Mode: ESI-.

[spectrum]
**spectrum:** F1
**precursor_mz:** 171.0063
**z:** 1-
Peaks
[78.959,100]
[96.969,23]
Ion formula C3H8O6P-; adduct and structure open. Confidence 1.00. RT 6.4 min. Collision energy 35.
Peak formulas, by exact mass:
- 78.959 O3P- loss of C3H8O3
- 96.969 H2O4P- loss of C3H6O2

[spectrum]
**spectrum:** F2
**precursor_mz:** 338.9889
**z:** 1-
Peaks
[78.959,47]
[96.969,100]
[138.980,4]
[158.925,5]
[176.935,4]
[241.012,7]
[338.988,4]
C6H13O12P2-; most likely C6H14O12P2 as [M-H]-. No structure assigned. Confidence 0.99. RT 6.4 min. Collision energy 35.
Ranked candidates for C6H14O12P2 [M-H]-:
- 0.30 Fosfructose, O=P(O)(O)OCC1OC(O)(COP(=O)(O)O)C(O)C1O
- 0.14 1,6-di-O-phosphono-fructose, O=C(COP(=O)(O)O)C(O)C(O)C(O)COP(=O)(O)O
- 0.13 Fructose 2,6-bisphosphate, O=P(O)(O)OCC1OC(CO)(OP(=O)(O)O)C(O)C1O
- 0.43 something else
Peak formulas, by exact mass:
- 78.959 O3P-
- 96.969 H2O4P-
- 241.012 C6H10O8P- loss of H3PO4
- 338.988 C6H13O12P2- (precursor)

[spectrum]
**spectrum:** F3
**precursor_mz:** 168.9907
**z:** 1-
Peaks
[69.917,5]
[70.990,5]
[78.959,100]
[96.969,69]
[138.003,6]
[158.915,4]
C3H6O6P-; most likely C3H7O6P as [M-H]-. No structure assigned. Confidence 0.93. RT 6.4 min. Collision energy 35.
Ranked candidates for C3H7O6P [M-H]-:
- 0.20 Glyceraldehyde 3-phosphate, O=CC(O)COP(=O)(O)O
- 0.80 something else
Peak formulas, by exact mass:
- 78.959 O3P- loss of C3H6O3
- 96.969 H2O4P- loss of C3H4O2

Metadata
Source: Vibrio cholerae
MS platform: Thermo Fusion Orbitrap
Method: hilic neg
Strain: N16961 background
Material: bacterial cells
Project: (p)ppGpp and DksA play crucial role in reducing the efficacy of -lactam antibiotics by modulating bacterial membrane permeability
